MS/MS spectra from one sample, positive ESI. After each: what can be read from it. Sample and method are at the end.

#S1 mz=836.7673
**Very strong [over 50%]** 563.5034 [C36H67O4+]; 537.4876 [C34H65O4+]; 577.5183 [C37H69O4+]
**Strong [20 to 50%]** 551.5032 [C35H67O4+]
**Medium [5 to 20%]** 95.0852 [C7H11+]; 549.4875 [C35H65O4+]; 109.1010 [C8H13+]; 239.2369 [C16H31O+]; 591.5345 [C38H71O4+]; 265.2522 [C18H33O+]; 123.1167 [C9H15+]; 565.5178 [C36H69O4+]; 97.1009 [C7H13+]; 225.2212 [C15H29O+]
ID: triacylglycerol; TG 49:1; C52H98O6; [M+NH4]+. Observed at 1670 s.

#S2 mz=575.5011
**Very strong [over 50%]** 575.5029 [C37H67O4+ precursor]
**Strong [20 to 50%]** 95.0853 [C7H11+]; 109.1011 [C8H13+]; 123.1168 [C9H15+]; 121.1011 [C9H13+]; 135.1169 [C10H15+]
**Medium [5 to 20%]** 263.2371 [C18H31O+]; 97.1009 [C7H13+]; 137.1325 [C10H17+]; 149.1325 [C11H17+]; 93.0696 [C7H9+]; 239.2372 [C16H31O+]; 107.0854 [C8H11+]; 163.1481 [C12H19+]
ID: The ion is C37H67O4+. Class: Glycerolipids. (p = 0.99). Observed at 1624 s.

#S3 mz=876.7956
**Very strong [over 50%]** 577.5179 [C37H69O4+]; 603.5334 [C39H71O4+]
**Medium [5 to 20%]** 265.2523 [C18H33O+]; 95.0852 [C7H11+]; 109.1009 [C8H13+]; 121.1010 [C9H13+]; 135.1167 [C10H15+]; 97.1008 [C7H13+]
**Weak [up to 5%]** 247.2418 [C18H31+]; 123.1167 [C9H15+]; 239.2370 [C16H31O+]; 149.1322; 579.5268; 111.1167
ID: [M+NH4]+ of TG 52:2, C55H102O6 (rule-based lipid annotation). Observed at 1672 s.

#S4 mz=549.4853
**Very strong [over 50%]** 549.4868 [C35H65O4+ precursor]; 95.0852 [C7H11+]
**Strong [20 to 50%]** 109.1010 [C8H13+]; 121.1010 [C9H13+]; 135.1168 [C10H15+]; 97.1009 [C7H13+]; 123.1167 [C9H15+]
**Medium [5 to 20%]** 111.1166 [C8H15+]; 137.1324 [C10H17+]; 149.1324 [C11H17+]; 237.2213 [C16H29O+]; 211.2057 [C14H27O+]; 265.2526 [C18H33O+]; 107.0853 [C8H11+]
ID: The ion is C35H65O4+. Class: Glycerolipids. (p = 0.99). Observed at 1622 s.

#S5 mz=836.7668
**Very strong [over 50%]** 537.4875 [C34H65O4+]; 563.5029 [C36H67O4+]; 577.5178 [C37H69O4+]
**Strong [20 to 50%]** 549.4866 [C35H65O4+]
**Medium [5 to 20%]** 95.0851 [C7H11+]; 109.1010 [C8H13+]; 591.5324 [C38H71O4+]; 265.2520 [C18H33O+]; 565.5152; 97.1007 [C7H13+]; 239.2362 [C16H31O+]; 123.1164 [C9H15+]; 137.1322 [C10H17+]; 111.1165 [C8H15+]
ID: triacylglycerol; TG 49:1; C52H98O6; [M+NH4]+. Observed at 1659 s.

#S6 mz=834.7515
**Very strong [over 50%]** 561.4873 [C36H65O4+]; 575.5023 [C37H67O4+]; 535.4715 [C34H63O4+]; 537.4875 [C34H65O4+]; 563.5036 [C36H67O4+]; 549.4870 [C35H65O4+]
**Strong [20 to 50%]** 95.0852 [C7H11+]; 589.5193 [C38H69O4+]; 109.1009 [C8H13+]; 123.1166 [C9H15+]; 135.1166 [C10H15+]; 121.1011 [C9H13+]
**Medium [5 to 20%]** 547.4692 [C35H63O4+]; 265.2524 [C18H33O+]
ID: [M+NH4]+ of TG 49:2, C52H96O6 (rule-based lipid annotation). Sum composition; the individual chains are not resolved. Observed at 1632 s.

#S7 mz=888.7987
**Very strong [over 50%]** 589.5384 [C35H73O6+]; 601.5065 [C38H67NO4+•]; 591.5041; 871.7188
**Strong [20 to 50%]** 603.4954 [C38H67O5+]; 615.5086
**Medium [5 to 20%]** 575.4890 [C36H65NO4+•]; 577.5190 [C37H69O4+]; 853.7346; 587.5382 [C39H71O3+]
**Weak [up to 5%]** 563.4836; 617.5321
ID: The ion is C56H106NO6+. Class: Glycerolipids. (p = 0.92). Observed at 1670 s.

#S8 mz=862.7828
**Very strong [over 50%]** 563.5029 [C36H67O4+]; 589.5189 [C38H69O4+]
**Strong [20 to 50%]** 577.5197 [C37H69O4+]; 565.5186 [C36H69O4+]; 603.5338 [C39H71O4+]; 575.5026 [C37H67O4+]; 95.0851 [C7H11+]
**Medium [5 to 20%]** 109.1010 [C8H13+]; 265.2517 [C18H33O+]; 121.1008 [C9H13+]; 135.1172 [C10H15+]; 97.1007 [C7H13+]; 123.1162 [C9H15+]; 247.2414 [C18H31+]
ID: Level 3: TG 51:2 | C54H100O6 | [M+NH4]+. Observed at 1670 s.

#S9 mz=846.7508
**Very strong [over 50%]** 573.4871 [C37H65O4+]; 549.4867 [C35H65O4+]
**Strong [20 to 50%]** 575.5051 [C37H67O4+]; 551.5031 [C35H67O4+]; 547.4702 [C35H63O4+]; 95.0852 [C7H11+]; 109.1007 [C8H13+]
**Medium [5 to 20%]** 239.2380; 601.5180 [C39H69O4+]; 135.1165 [C10H15+]; 121.1008 [C9H13+]; 313.2728 [C19H37O3+]; 123.1173 [C9H15+]; 263.2370 [C18H31O+]
ID: Level 3: TG 50:3 | C53H96O6 | [M+NH4]+. Observed at 1631 s.

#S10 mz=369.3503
**Very strong [over 50%]** 369.3519 [C27H45+ precursor]
**Strong [20 to 50%]** 147.1169 [C11H15+]; 161.1325 [C12H17+]
**Medium [5 to 20%]** 135.1170 [C10H15+]; 175.1482 [C13H19+]; 109.1011 [C8H13+]; 149.1325 [C11H17+]; 259.2422 [C19H31+]; 243.2108 [C18H27+]; 95.0853 [C7H11+]; 215.1796 [C16H23+]; 189.1639 [C14H21+]; 123.1169 [C9H15+]; 257.2265 [C19H29+]
ID: The ion is C27H45+. Class: Steroids and steroid derivatives. (p = 1.00). Observed at 1661 s.

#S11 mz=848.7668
**Very strong [over 50%]** 575.5031 [C37H67O4+]; 551.5033 [C35H67O4+]
**Strong [20 to 50%]** 549.4872 [C35H65O4+]; 577.5180 [C37H69O4+]
**Medium [5 to 20%]** 95.0852 [C7H11+]; 313.2735 [C19H37O3+]; 109.1010 [C8H13+]; 239.2368 [C16H31O+]; 123.1167 [C9H15+]; 603.5341 [C39H71O4+]; 121.1010 [C9H13+]; 263.2370 [C18H31O+]; 97.1008 [C7H13+]; 265.2525 [C18H33O+]
ID: triacylglycerol; TG 50:2; C53H98O6; [M+NH4]+. Observed at 1663 s.

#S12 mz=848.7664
**Very strong [over 50%]** 575.5027 [C37H67O4+]
**Strong [20 to 50%]** 549.4871 [C35H65O4+]; 551.5035 [C35H67O4+]; 577.5172 [C37H69O4+]
**Medium [5 to 20%]** 95.0852 [C7H11+]; 109.1008 [C8H13+]; 239.2366 [C16H31O+]; 603.5333 [C39H71O4+]; 123.1165 [C9H15+]; 97.1006 [C7H13+]; 237.2198; 137.1324 [C10H17+]; 135.1171 [C10H15+]
**Weak [up to 5%]** 121.1008 [C9H13+]
ID: [M+NH4]+ of TG 50:2, C53H98O6 (rule-based lipid annotation). Observed at 1655 s.

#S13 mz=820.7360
**Very strong [over 50%]** 547.4713 [C35H63O4+]; 523.4710 [C33H63O4+]; 575.5027 [C37H67O4+]
**Strong [20 to 50%]** 521.4560 [C33H61O4+]; 95.0851 [C7H11+]; 549.4874 [C35H65O4+]
**Medium [5 to 20%]** 109.1008 [C8H13+]; 123.1166 [C9H15+]; 211.2056 [C14H27O+]; 577.5175 [C37H69O4+]; 239.2368 [C16H31O+]; 263.2364 [C18H31O+]; 135.1167 [C10H15+]; 137.1324 [C10H17+]
ID: Level 3: TG 48:2 | C51H94O6 | [M+NH4]+. Observed at 1625 s.

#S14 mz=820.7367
**Very strong [over 50%]** 549.4869 [C35H65O4+]; 521.4564 [C33H61O4+]
**Strong [20 to 50%]** 575.5033 [C37H67O4+]; 547.4713 [C35H63O4+]
**Medium [5 to 20%]** 95.0851 [C7H11+]; 237.2215 [C16H29O+]; 109.1011 [C8H13+]; 603.5330 [C39H71O4+]; 135.1169 [C10H15+]; 265.2527 [C18H33O+]; 121.1011 [C9H13+]; 123.1165 [C9H15+]; 97.1009 [C7H13+]; 577.5173 [C37H69O4+]
ID: triacylglycerol; TG 48:2; C51H94O6; [M+NH4]+. Sum composition; the individual chains are not resolved. Observed at 1616 s.

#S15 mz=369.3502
**Very strong [over 50%]** 369.3517 [C27H45+ precursor]
**Strong [20 to 50%]** 161.1324 [C12H17+]; 147.1169 [C11H15+]
**Medium [5 to 20%]** 135.1169 [C10H15+]; 109.1011 [C8H13+]; 175.1481 [C13H19+]; 149.1324 [C11H17+]; 95.0853 [C7H11+]; 243.2106 [C18H27+]; 215.1795 [C16H23+]; 259.2421 [C19H31+]; 257.2263 [C19H29+]; 203.1795 [C15H23+]; 189.1639 [C14H21+]
ID: The ion is C27H45+. Class: Steroids and steroid derivatives. (p = 1.00). Observed at 1651 s.

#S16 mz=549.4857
**Very strong [over 50%]** 549.4877 [C35H65O4+ precursor]; 95.0853 [C7H11+]
**Strong [20 to 50%]** 109.1011 [C8H13+]; 135.1169 [C10H15+]; 121.1011 [C9H13+]; 97.1009 [C7H13+]; 123.1168 [C9H15+]
**Medium [5 to 20%]** 137.1326 [C10H17+]; 111.1167 [C8H15+]; 237.2215 [C16H29O+]; 149.1325 [C11H17+]; 211.2058 [C14H27O+]; 265.2526 [C18H33O+]; 107.0855 [C8H11+]
ID: The ion is C35H65O4+. Class: Glycerolipids. (p = 0.99). Observed at 1649 s.

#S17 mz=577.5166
**Very strong [over 50%]** 577.5180 [C37H69O4+ precursor]
**Strong [20 to 50%]** 95.0853 [C7H11+]; 109.1011 [C8H13+]
**Medium [5 to 20%]** 265.2527 [C18H33O+]; 135.1170 [C10H15+]; 97.1009 [C7H13+]; 121.1012 [C9H13+]; 123.1169 [C9H15+]; 239.2372 [C16H31O+]; 149.1326 [C11H17+]; 111.1167 [C8H15+]; 247.2423 [C18H31+]; 137.1326 [C10H17+]
**Weak [up to 5%]** 151.1482 [C11H19+]
ID: The ion is C37H69O4+. Class: Glycerolipids. (p = 1.00). Observed at 1651 s.

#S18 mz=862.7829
**Very strong [over 50%]** 563.5031 [C36H67O4+]; 589.5181 [C38H69O4+]
**Strong [20 to 50%]** 603.5338 [C39H71O4+]; 565.5179 [C36H69O4+]; 575.5038 [C37H67O4+]; 577.5186 [C37H69O4+]; 95.0851 [C7H11+]
**Medium [5 to 20%]** 109.1010 [C8H13+]; 265.2527 [C18H33O+]; 591.5308; 123.1169 [C9H15+]; 97.1009 [C7H13+]; 121.1011 [C9H13+]; 137.1321 [C10H17+]
ID: [M+NH4]+ of TG 51:2, C54H100O6 (rule-based lipid annotation). Observed at 1661 s.

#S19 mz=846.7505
**Very strong [over 50%]** 549.4869 [C35H65O4+]; 575.5024 [C37H67O4+]; 547.4714 [C35H63O4+]
**Strong [20 to 50%]** 573.4868 [C37H65O4+]; 601.5175 [C39H69O4+]; 95.0852 [C7H11+]
**Medium [5 to 20%]** 109.1009 [C8H13+]; 135.1166 [C10H15+]; 263.2367 [C18H31O+]; 123.1168 [C9H15+]; 121.1009 [C9H13+]; 237.2212 [C16H29O+]; 265.2516 [C18H33O+]; 149.1321 [C11H17+]
ID: Level 3: TG 50:3 | C53H96O6 | [M+NH4]+. Observed at 1621 s.

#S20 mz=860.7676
**Very strong [over 50%]** 563.5029 [C36H67O4+]; 561.4873 [C36H65O4+]; 601.5184 [C39H69O4+]
**Strong [20 to 50%]** 575.5029 [C37H67O4+]; 95.0851 [C7H11+]; 587.5014 [C38H67O4+]; 589.5183 [C38H69O4+]
**Medium [5 to 20%]** 109.1010 [C8H13+]; 121.1010 [C9H13+]; 263.2361 [C18H31O+]; 135.1166 [C10H15+]; 265.2520 [C18H33O+]; 123.1167 [C9H15+]; 137.1322 [C10H17+]
ID: Lipid: TG 51:3 (C54H98O6, [M+NH4]+). Observed at 1636 s.

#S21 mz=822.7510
**Very strong [over 50%]** 549.4876 [C35H65O4+]; 523.4722 [C33H63O4+]; 577.5189 [C37H69O4+]
**Strong [20 to 50%]** 551.5039 [C35H67O4+]
**Medium [5 to 20%]** 95.0852 [C7H11+]; 109.1011 [C8H13+]; 239.2370 [C16H31O+]; 211.2058 [C14H27O+]; 265.2529 [C18H33O+]; 123.1168 [C9H15+]; 97.1009 [C7H13+]; 313.2746 [C19H37O3+]; 121.1012 [C9H13+]
**Weak [up to 5%]** 137.1325 [C10H17+]
ID: Level 3: TG 48:1 | C51H96O6 | [M+NH4]+. Observed at 1655 s.

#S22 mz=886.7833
**Very strong [over 50%]** 589.5191 [C38H69O4+]; 587.5029 [C38H67O4+]
**Strong [20 to 50%]** 599.5029 [C39H67O4+]; 95.0852 [C7H11+]; 601.5188 [C39H69O4+]; 591.5348 [C38H71O4+]; 109.1010 [C8H13+]; 121.1010 [C9H13+]
**Medium [5 to 20%]** 135.1168 [C10H15+]; 613.5184 [C40H69O4+]; 123.1168 [C9H15+]; 563.5035 [C36H67O4+]; 263.2369 [C18H31O+]; 339.2890 [C21H39O3+]
ID: [M+NH4]+ of TG 53:4, C56H100O6 (rule-based lipid annotation). Observed at 1647 s.

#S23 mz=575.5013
**Very strong [over 50%]** 575.5032 [C37H67O4+ precursor]; 95.0852 [C7H11+]; 109.1010 [C8H13+]
**Strong [20 to 50%]** 123.1168 [C9H15+]; 263.2370 [C18H31O+]; 121.1010 [C9H13+]
**Medium [5 to 20%]** 135.1168 [C10H15+]; 97.1009 [C7H13+]; 137.1325 [C10H17+]; 239.2369 [C16H31O+]; 149.1324 [C11H17+]; 93.0696 [C7H9+]; 107.0854 [C8H11+]; 133.1011 [C10H13+]
ID: The ion is C37H67O4+. (p = 0.99). Observed at 1660 s.

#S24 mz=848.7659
**Very strong [over 50%]** 549.4868 [C35H65O4+]; 575.5028 [C37H67O4+]; 577.5176 [C37H69O4+]
**Strong [20 to 50%]** 603.5338 [C39H71O4+]
**Medium [5 to 20%]** 95.0851 [C7H11+]; 265.2521 [C18H33O+]; 109.1010 [C8H13+]; 135.1167 [C10H15+]; 237.2213 [C16H29O+]; 121.1009 [C9H13+]; 97.1009 [C7H13+]; 123.1166 [C9H15+]; 239.2371 [C16H31O+]
**Weak [up to 5%]** 247.2427 [C18H31+]
ID: triacylglycerol; TG 50:2; C53H98O6; [M+NH4]+. Observed at 1645 s.

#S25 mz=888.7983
**Very strong [over 50%]** 589.5185 [C38H69O4+]; 591.5341 [C38H71O4+]; 601.5179 [C39H69O4+]
**Strong [20 to 50%]** 95.0851 [C7H11+]; 603.5334 [C39H71O4+]
**Medium [5 to 20%]** 265.2527 [C18H33O+]; 109.1009 [C8H13+]; 97.1010 [C7H13+]; 123.1168 [C9H15+]; 135.1164 [C10H15+]; 121.1008 [C9H13+]; 263.2365 [C18H31O+]; 149.1323 [C11H17+]; 137.1320 [C10H17+]
ID: triacylglycerol; TG 53:3; C56H102O6; [M+NH4]+. Observed at 1661 s.

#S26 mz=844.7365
**Very strong [over 50%]** 549.4871 [C35H65O4+]
**Strong [20 to 50%]** 571.4723 [C37H63O4+]; 95.0851 [C7H11+]; 573.4861 [C37H65O4+]; 313.2735 [C19H37O3+]; 121.1009 [C9H13+]; 163.1481 [C12H19+]; 109.1007 [C8H13+]; 243.2099 [C18H27+]
**Medium [5 to 20%]** 135.1167 [C10H15+]; 311.2582 [C19H35O3+]; 599.5021 [C39H67O4+]; 547.4747; 521.4588
ID: Level 3: TG 50:4 | C53H94O6 | [M+NH4]+. Observed at 1608 s.

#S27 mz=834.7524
**Very strong [over 50%]** 561.4877 [C36H65O4+]; 537.4874 [C34H65O4+]; 575.5033 [C37H67O4+]
**Strong [20 to 50%]** 577.5181 [C37H69O4+]; 535.4715 [C34H63O4+]; 95.0852 [C7H11+]; 563.5030 [C36H67O4+]; 109.1009 [C8H13+]
**Medium [5 to 20%]** 549.4869 [C35H65O4+]; 313.2734 [C19H37O3+]; 123.1168 [C9H15+]; 589.5192 [C38H69O4+]; 121.1010 [C9H13+]; 239.2366 [C16H31O+]
ID: Lipid: TG 49:2 (C52H96O6, [M+NH4]+). Observed at 1643 s.

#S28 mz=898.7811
**Very strong [over 50%]** 601.5182 [C39H69O4+]; 599.5024 [C39H67O4+]
**Medium [5 to 20%]** 95.0851 [C7H11+]; 263.2365 [C18H31O+]; 109.1009 [C8H13+]; 265.2524 [C18H33O+]; 121.1008 [C9H13+]; 135.1166 [C10H15+]; 123.1165 [C9H15+]; 149.1322 [C11H17+]; 245.2263 [C18H29+]
**Weak [up to 5%]** 337.2726 [C21H37O3+]; 163.1477 [C12H19+]; 93.0696 [C7H9+]
ID: [M+NH4]+ of TG 54:5, C57H100O6 (rule-based lipid annotation). Observed at 1626 s.

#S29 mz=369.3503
**Very strong [over 50%]** 369.3514 [C27H45+ precursor]
**Medium [5 to 20%]** 161.1323 [C12H17+]; 147.1168 [C11H15+]; 135.1168 [C10H15+]; 175.1479 [C13H19+]; 243.2105 [C18H27+]; 109.1010 [C8H13+]; 149.1324 [C11H17+]; 215.1793 [C16H23+]; 259.2419 [C19H31+]; 189.1637 [C14H21+]
**Weak [up to 5%]** 257.2262 [C19H29+]; 95.0852 [C7H11+]; 233.2263 [C17H29+]
ID: The ion is C27H45+. Class: Steroids and steroid derivatives. (p = 1.00). Observed at 1669 s.

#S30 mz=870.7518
**Very strong [over 50%]** 549.4920 [C38H63NO+•]; 853.7191
**Medium [5 to 20%]** 597.5001; 577.5283; 575.5186; 599.5293; 571.4825; 625.5511; 835.7558; 287.2609
**Weak [up to 5%]** 573.5156; 269.2578; 547.5928; 313.3047
ID: The ion is C55H100NO6+. Class: Glycerolipids. (p = 0.97). Observed at 1615 s.

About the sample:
Organism: Homo sapiens
Method: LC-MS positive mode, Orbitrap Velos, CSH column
Extract: modified Folch chloroform/methanol
Material: plasma
Data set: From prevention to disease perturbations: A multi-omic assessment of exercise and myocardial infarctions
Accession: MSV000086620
